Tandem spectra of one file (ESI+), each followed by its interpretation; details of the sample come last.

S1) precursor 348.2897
(62.0605,100%) <C2H8NO+>
(67.0546,6%) <C5H7+>
(79.0544,4%) <C6H7+>
(81.0700,9%) <C6H9+>
(91.0542,4%)
(93.0699,8%) <C7H9+>
(95.0855,8%) <C7H11+>
(105.0699,6%) <C8H9+>
(107.0855,8%) <C8H11+>
(109.1011,4%)
(119.0855,6%) <C9H11+>
(121.1012,11%) <C9H13+>
(131.0853,4%) <C10H11+>
(133.1012,6%) <C10H13+>
(135.1168,8%) <C10H15+>
(145.1009,4%)
(147.1167,5%) <C11H15+>
(149.1326,7%) <C11H17+ loss of C11H21NO2>
(161.1327,4%)
(163.1480,6%) <C12H19+ loss of C10H19NO2>
(175.1481,4%)
(177.1636,3%)
(189.1637,4%) <C14H21+ loss of C8H17NO2>
(203.1791,3%)
(269.2264,4%)
(287.2370,8%) <C20H31O+ loss of C2H7NO>
(302.2198,4%)
(348.2914,33%) <C22H38NO2+ (precursor)>
Call: N-acylethanolamine; NAE 20:4; C22H37NO2; [M+H]+. RT = 414 s

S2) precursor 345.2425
(67.0545,36%) <C5H7+>
(79.0544,48%) <C6H7+>
(81.0700,100%) <C6H9+>
(91.0542,55%) <C7H7+>
(93.0699,67%) <C7H9+>
(95.0855,34%) <C7H11+>
(105.0700,42%) <C8H9+>
(107.0491,23%) <C7H7O+>
(107.0856,40%) <C8H11+>
(109.0648,30%) <C7H9O+>
(117.0699,43%) <C9H9+>
(119.0855,45%) <C9H11+>
(121.1012,50%) <C9H13+>
(129.0698,24%) <C10H9+>
(131.0855,68%) <C10H11+>
(133.1011,38%) <C10H13+>
(143.0854,26%) <C11H11+>
(145.1012,28%) <C11H13+>
(147.1167,28%) <C11H15+ loss of C11H18O3>
(149.0961,42%) <C10H13O+ loss of C12H20O2>
(157.1012,25%) <C12H13+ loss of C10H20O3>
(159.1168,28%) <C12H15+ loss of C10H18O3>
(171.1169,25%) <C13H15+ loss of C9H18O3>
(189.1274,26%) <C13H17O+ loss of C9H16O2>
(281.1897,36%) <C20H25O+ loss of C2H8O2>
(299.2005,60%) <C20H27O2+ loss of C2H6O>
(327.2325,29%) <C22H31O2+ loss of H2O>
(345.2422,92%) <C22H33O3+ (precursor)>
Call: Ion formula C22H33O3+; adduct and structure open. (p = 1.00). RT = 411 s

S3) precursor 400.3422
(60.0812,12%) <C3H10N+>
(85.0285,100%) <C4H5O2+>
(144.1019,3%)
(341.2684,4%) <C20H37O4+ loss of C3H9N>
(400.3418,28%) <C23H46NO4+ (precursor)>
Call: Ion formula C23H46NO4+; adduct and structure open. Likely class: Fatty Acyls. (p = 1.00). RT = 405 s

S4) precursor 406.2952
(57.0339,30%) <C3H5O+>
(67.0546,33%) <C5H7+>
(79.0544,52%) <C6H7+>
(81.0700,57%) <C6H9+>
(91.0542,77%) <C7H7+>
(93.0699,57%) <C7H9+>
(95.0855,28%) <C7H11+>
(99.0805,26%) <C6H11O+>
(105.0699,80%) <C8H9+>
(107.0855,31%) <C8H11+>
(117.0699,53%) <C9H9+>
(119.0855,100%) <C9H11+>
(129.0699,49%) <C10H9+>
(131.0856,67%) <C10H11+>
(133.1011,31%) <C10H13+>
(135.0804,23%) <C9H11O+>
(141.0698,32%) <C11H9+>
(143.0855,48%) <C11H11+>
(145.1012,40%) <C11H13+>
(147.0804,84%) <C10H11O+>
(155.0855,30%) <C12H11+>
(157.1011,35%) <C12H13+>
(159.1168,22%) <C12H15+>
(169.1013,38%) <C13H13+>
(171.1168,32%) <C13H15+>
(183.1167,34%) <C14H15+>
(197.1323,22%) <C15H17+>
(330.2426,21%) <C21H32NO2+ loss of C3H8O2>
Call: Ion formula C24H40NO4+; adduct and structure open. (p = 1.00). RT = 413 s

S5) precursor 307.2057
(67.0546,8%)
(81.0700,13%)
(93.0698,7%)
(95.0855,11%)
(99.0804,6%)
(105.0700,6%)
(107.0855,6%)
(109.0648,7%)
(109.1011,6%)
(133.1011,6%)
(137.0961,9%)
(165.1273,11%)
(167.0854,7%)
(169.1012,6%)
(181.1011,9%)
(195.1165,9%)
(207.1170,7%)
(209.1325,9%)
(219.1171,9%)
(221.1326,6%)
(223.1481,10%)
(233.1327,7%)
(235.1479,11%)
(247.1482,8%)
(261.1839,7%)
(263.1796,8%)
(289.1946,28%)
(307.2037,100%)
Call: No confident match or formula. RT = 414 s

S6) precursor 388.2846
(67.0545,14%) <C5H7+>
(79.0545,12%) <C6H7+>
(81.0701,17%) <C6H9+>
(86.0601,62%) <C4H8NO+>
(91.0541,14%) <C7H7+>
(93.0699,18%) <C7H9+>
(95.0855,12%) <C7H11+>
(104.0706,100%) <C4H10NO2+>
(105.0699,13%) <C8H9+>
(107.0856,11%) <C8H11+>
(117.0699,11%) <C9H9+>
(119.0856,17%) <C9H11+>
(121.1012,13%) <C9H13+>
(131.0855,18%) <C10H11+>
(133.1013,13%) <C10H13+>
(135.1167,10%) <C10H15+>
(145.1012,14%) <C11H13+>
(147.1168,9%) <C11H15+>
(157.1012,8%) <C12H13+>
(159.1170,12%) <C12H15+>
(171.1166,8%) <C13H15+>
(173.1326,10%) <C13H17+>
(187.1481,10%) <C14H19+>
(201.1636,16%) <C15H21+ loss of C9H17NO3>
(243.2101,8%) <C18H27+ loss of C6H11NO3>
(267.2106,13%) <C20H27+ loss of C4H11NO3>
(285.2213,26%) <C20H29O+ loss of C4H9NO2>
(370.2749,25%) <C24H36NO2+ loss of H2O>
Call: C24H38NO3+; most likely C24H37NO3 as [M+H]+. No structure assigned. Likely class: Carboxylic acids and derivatives. (p = 0.91). RT = 414 s

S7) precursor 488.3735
(55.0547,4%)
(57.0339,3%)
(60.0812,23%) <C3H10N+>
(67.0546,25%) <C5H7+>
(69.0702,5%) <C5H9+>
(79.0544,16%) <C6H7+>
(81.0700,23%) <C6H9+>
(85.0285,100%) <C4H5O2+>
(91.0542,12%) <C7H7+>
(93.0699,21%) <C7H9+>
(95.0855,21%) <C7H11+>
(105.0699,10%) <C8H9+>
(107.0855,13%) <C8H11+>
(109.1011,9%) <C8H13+>
(119.0855,11%) <C9H11+>
(121.1011,9%) <C9H13+>
(123.1171,3%)
(131.0856,5%) <C10H11+>
(133.1011,9%) <C10H13+>
(135.1167,6%) <C10H15+>
(144.1019,8%) <C7H14NO2+>
(145.1012,4%) <C11H13+>
(147.1167,6%) <C11H15+>
(149.1324,3%)
(159.1167,3%)
(161.1324,4%)
(175.1484,3%)
(488.3733,59%) <C30H50NO4+ (precursor)>
Call: Ion formula C30H50NO4+; adduct and structure open. Likely class: Fatty Acyls. (p = 1.00). RT = 410 s

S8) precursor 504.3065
(57.0703,4%)
(71.0858,5%)
(81.0699,3%)
(85.1015,4%)
(86.0964,3%)
(95.0856,4%)
(120.9661,18%)
(145.9977,5%) <C2H6NNaO3P+>
(164.0085,4%) <C2H8NNaO4P+>
(176.9924,6%) <C3H7NaO5P+>
(195.0026,14%) <C3H9NaO6P+>
(341.3050,34%) <C21H41O3+ loss of C2H7NNaO4P>
(381.2966,4%) <C21H42NaO4+ loss of C2H6NO3P>
(443.2531,23%) <C21H41NaO6P+ loss of C2H7NO>
(461.2636,100%) <C21H43NaO7P+ loss of C2H5N>
(504.3038,16%) <C23H48NNaO7P+ (precursor)>
Call: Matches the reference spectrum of LPE 18:0: C23H48NO7P, ion [M+Na]+. The spectrum gives chain length, not branching or attachment site. (lysophosphatidylethanolamine). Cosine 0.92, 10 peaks. RT = 411 s

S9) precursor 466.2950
(67.0546,8%)
(81.0700,10%) <C6H9+>
(91.0542,8%) <C7H7+>
(93.0700,9%) <C7H9+>
(95.0856,8%) <C7H11+>
(105.0698,9%) <C8H9+>
(107.0858,6%) <C8H11+>
(117.0699,6%) <C9H9+>
(119.0492,8%) <C8H7O+>
(119.0854,9%) <C9H11+>
(121.1012,8%) <C9H13+>
(123.0439,9%) <C7H7O2+>
(131.0854,12%) <C10H11+>
(133.1012,9%) <C10H13+>
(135.1166,7%) <C10H15+>
(136.0757,100%) <C8H10NO+>
(145.1013,11%) <C11H13+>
(147.0440,7%) <C9H7O2+>
(147.1168,6%) <C11H15+>
(159.1168,10%) <C12H15+>
(165.0547,75%) <C9H9O3+>
(173.1327,8%) <C13H17+>
(182.0812,99%) <C9H12NO3+>
(187.1480,10%) <C14H19+>
(201.1637,16%) <C15H21+>
(267.2108,16%) <C20H27+ loss of C9H13NO4>
(285.2212,24%) <C20H29O+ loss of C9H11NO3>
(466.2956,11%) <C29H40NO4+ (precursor)>
Call: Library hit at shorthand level: FA 20:5 amide of tyrosine | C29H39NO4 | [M+H]+. Belongs to N-acyl amide. RT = 409 s

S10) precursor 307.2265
(67.0546,12%) <C5H7+>
(69.0702,9%) <C5H9+>
(71.0494,10%) <C4H7O+>
(79.0543,6%) <C6H7+>
(81.0700,28%) <C6H9+>
(93.0699,10%) <C7H9+>
(95.0855,30%) <C7H11+>
(105.0698,7%) <C8H9+>
(107.0854,10%) <C8H11+>
(109.0648,10%) <C7H9O+ loss of C12H22O2>
(109.1011,16%) <C8H13+ loss of C11H18O3>
(119.0855,10%) <C9H11+ loss of C10H20O3>
(121.1012,9%) <C9H13+ loss of C10H18O3>
(123.0803,7%) <C8H11O+ loss of C11H20O2>
(123.1168,7%) <C9H15+ loss of C10H16O3>
(131.0854,6%) <C10H11+ loss of C9H20O3>
(133.1012,12%) <C10H13+ loss of C9H18O3>
(137.0960,100%) <C9H13O+ loss of C10H18O2>
(145.1010,6%) <C11H13+ loss of C8H18O3>
(149.0962,10%) <C10H13O+ loss of C9H18O2>
(151.1117,38%) <C10H15O+ loss of C9H16O2>
(163.1117,8%) <C11H15O+ loss of C8H16O2>
(165.1273,27%) <C11H17O+ loss of C8H14O2>
(233.1900,14%)
(261.1850,38%) <C17H25O2+ loss of C2H6O>
(275.2006,7%)
(289.1936,16%)
(307.2267,73%) <C19H31O3+ (precursor)>
Call: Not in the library, but it fragments like FA 18:4 ethyl ester offset by +1.9793 = +O -CH2. Ion C19H31O3+, neutral C19H30O3. The scaffold is a hypothesis. RT = 407 s

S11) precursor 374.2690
(67.0546,9%)
(79.0544,7%) <C6H7+>
(81.0700,11%) <C6H9+>
(90.0550,100%) <C3H8NO2+>
(91.0542,9%) <C7H7+>
(93.0699,10%) <C7H9+>
(95.0855,9%) <C7H11+>
(105.0699,9%) <C8H9+>
(107.0855,8%) <C8H11+>
(117.0699,10%) <C9H9+>
(119.0855,11%) <C9H11+>
(121.1011,9%) <C9H13+>
(131.0855,18%) <C10H11+>
(133.1012,12%) <C10H13+>
(135.1168,9%) <C10H15+>
(145.1011,15%) <C11H13+>
(147.1168,8%) <C11H15+>
(159.1169,14%) <C12H15+>
(161.1325,9%) <C12H17+>
(173.1325,12%) <C13H17+>
(183.1168,7%) <C14H15+ loss of C9H21NO3>
(185.1325,8%) <C14H17+ loss of C9H19NO3>
(187.1481,13%) <C14H19+ loss of C9H17NO3>
(201.1637,20%) <C15H21+ loss of C8H15NO3>
(243.2108,8%) <C18H27+ loss of C5H9NO3>
(267.2107,20%) <C20H27+ loss of C3H9NO3>
(285.2212,32%) <C20H29O+ loss of C3H7NO2>
(374.2703,23%) <C23H36NO3+ (precursor)>
Call: FA 20:5 amide of alanine, C23H35NO3, [M+H]+ (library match). The chain is known only by its carbons and double bonds. Class: N-acyl amide. RT = 412 s

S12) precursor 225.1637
(55.0547,2%)
(67.0546,10%) <C5H7+ loss of C12H14>
(81.0700,4%) <C6H9+ loss of C11H12>
(91.0542,7%) <C7H7+ loss of C10H14>
(93.0699,2%)
(95.0854,5%) <C7H11+ loss of C10H10>
(105.0698,6%) <C8H9+ loss of C9H12>
(109.1012,3%) <C8H13+ loss of C9H8>
(117.0698,9%) <C9H9+ loss of C8H12>
(119.0855,5%) <C9H11+ loss of C8H10>
(129.0698,9%) <C10H9+ loss of C7H12>
(131.0858,3%)
(133.1011,10%) <C10H13+ loss of C7H8>
(141.0698,40%) <C11H9+ loss of C6H12>
(143.0854,10%) <C11H11+ loss of C6H10>
(155.0854,13%) <C12H11+ loss of C5H10>
(157.1012,11%) <C12H13+ loss of C5H8>
(159.1168,8%) <C12H15+ loss of C5H6>
(161.0959,7%)
(169.1011,23%) <C13H13+ loss of C4H8>
(171.1171,4%) <C13H15+ loss of C4H6>
(179.1061,3%)
(181.1010,7%) <C14H13+ loss of C3H8>
(182.1092,4%)
(183.1168,79%) <C14H15+ loss of C3H6>
(197.1326,7%) <C15H17+ loss of C2H4>
(207.1176,5%)
(225.1638,100%) <C17H21+ (precursor)>
Call: Ion formula C17H21+; adduct and structure open. (p = 1.00). RT = 405 s

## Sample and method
Source given for the study: environmental samples
MS platform: Q Exactive
Method: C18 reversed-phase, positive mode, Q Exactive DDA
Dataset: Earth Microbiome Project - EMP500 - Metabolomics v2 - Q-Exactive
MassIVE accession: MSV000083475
